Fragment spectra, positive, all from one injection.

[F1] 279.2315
**++++, 50-100%** 95.0856 [C7H11+ (loss of C11H20O2)], 81.0701 [C6H9+ (loss of C12H22O2)], 149.0234, 67.0546 [C5H7+], 109.1014 [C8H13+ (loss of C10H18O2)]
**+++, 20-50%** 279.2314 [C18H31O2+ precursor], 121.1013 [C9H13+ (loss of C9H18O2)], 204.0442, 123.1169 [C9H15+ (loss of C9H16O2)], 135.1168 [C10H15+ (loss of C8H16O2)], 93.0701 [C7H9+ (loss of C11H22O2)]
**++, 5-20%** 161.1322 [C12H17+ (loss of C6H14O2)], 57.0704 [C4H9+], 83.0857 [C6H11+ (loss of C12H20O2)], 80.9481, 107.0856 [C8H11+ (loss of C10H20O2)], 69.0703 [C5H9+], 79.0544 [C6H7+], 261.2212 [C18H29O+ (loss of H2O)], 124.0869, 119.0856 [C9H11+ (loss of C9H20O2)], 133.1013 [C10H13+ (loss of C8H18O2)]
Call: Composition C18H31O2+; not identified further. Retention time: 288 s.

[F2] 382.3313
**++++, 50-100%** 382.3317 [C23H44NO3+ precursor]
**+++, 20-50%** 102.0914 [C5H12NO+], 104.1070 [C5H14NO+]
**++, 5-20%** 81.0702 [C6H9+], 95.0857 [C7H11+], 67.0545 [C5H7+]
**+, 0-5%** 109.1011 [C8H13+], 257.1887, 107.0855 [C8H11+], 87.0439 [C4H7O2+], 365.2827, 93.0699 [C7H9+], 60.0812 [C3H10N+], 103.0947, 69.0702 [C5H9+], 70.0653 [C4H8N+], 131.0858 [C10H11+], 121.1014, 72.0809, 159.1165, 113.0961, 105.1101
Call: Composition C23H44NO3+; not identified further. Likely class: Fatty Acyls. Retention time: 288 s.

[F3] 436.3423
**++++, 50-100%** 309.2571 [C23H33+ (loss of C3H13NO4)], 373.2729 [C24H37O3+ (loss of C2H9NO)], 149.0236 [C8H5O3+], 355.2632 [C24H35O2+ (loss of C2H11NO2)], 95.0855 [C7H11+], 192.1023 [C11H14NO2+]
**+++, 20-50%** 109.1013 [C8H13+], 391.2843 [C24H39O4+ (loss of C2H7N)], 107.0854 [C8H11+], 173.1322 [C13H17+], 81.0702 [C6H9+], 159.1164 [C12H15+], 187.1477 [C14H19+], 121.1017 [C9H13+], 145.1010 [C11H13+]
**++, 5-20%** 119.0858 [C9H11+], 164.1071 [C10H14NO+], 89.0600, 161.1332 [C12H17+], 201.1628 [C15H21+], 356.2666, 110.0598
Call: Composition C26H46NO4+; not identified further. Likely class: Steroids and steroid derivatives. Retention time: 286 s.

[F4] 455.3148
**++++, 50-100%** 177.1637 [C13H21+], 95.0856 [C7H11+], 413.2665, 189.1640 [C14H21+], 109.1013 [C8H13+], 119.0857 [C9H11+], 121.1011 [C9H13+], 123.0804, 187.1481 [C14H19+], 149.1327 [C11H17+], 107.0854 [C8H11+], 161.1327 [C12H17+]
**+++, 20-50%** 455.3164 [C29H43O4+ precursor], 173.1324 [C13H17+], 111.0806, 203.1801 [C15H23+], 159.1171 [C12H15+], 189.1273 [C13H17O+], 135.1166 [C10H15+], 175.1481 [C13H19+], 133.1013 [C10H13+], 147.1167 [C11H15+]
Call: Level 3: related to the [M+H-H2O]+ ion of Asiatic Acid, CC1CCC2(C(=O)O)CCC3(C)C(=CCC4C5(C)CC(O)C(O)C(C)(CO)C5CCC43C)C2C1C, with -CH4 (-16.0313 Da). 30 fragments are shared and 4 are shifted. That gives C29H43O4+. Treat the relationship as a lead only. Retention time: 289 s.

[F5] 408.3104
**++++, 50-100%** 309.2570 [C23H33+ (loss of CH9NO4)], 373.2740 [C24H37O3+ (loss of H2O + NH3)], 355.2635 [C24H35O2+ (loss of 2 H2O + NH3)]
**+++, 20-50%** 145.1012 [C11H13+], 310.2604, 337.2525 [C24H33O+ (loss of H9NO3)], 356.2668, 391.2847 [C24H39O4+ (loss of NH3)], 374.2774
**++, 5-20%** 149.1325 [C11H17+], 215.1797 [C16H23+ (loss of C8H19NO4)], 319.2421, 199.1482 [C15H19+], 201.1638 [C15H21+], 213.1638 [C16H21+ (loss of C8H21NO4)], 338.2556, 392.2881, 245.1537, 147.1168 [C11H15+], 109.1013 [C8H13+], 107.0856 [C8H11+]
**+, 0-5%** 227.1795
Call: [M+NH4]+ of C24H38O4. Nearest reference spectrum 12-Ketolithocholic acid, CC(CCC(=O)O)C1CCC2C3CCC4CC(O)CCC4(C)C3CC(=O)C12C; the fit is partial, so an isomer is as likely. Belongs to Lipids and lipid-like molecules > Steroids and steroid derivatives. Retention time: 286 s.

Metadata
Species: Mus musculus
Acquired on: Q Exactive
Preparation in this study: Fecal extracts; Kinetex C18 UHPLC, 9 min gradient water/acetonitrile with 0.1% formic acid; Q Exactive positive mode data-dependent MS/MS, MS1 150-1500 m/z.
Method: C18 UHPLC, Q Exactive, positive mode
Material: feces
Strain: C57BL/6N
Project: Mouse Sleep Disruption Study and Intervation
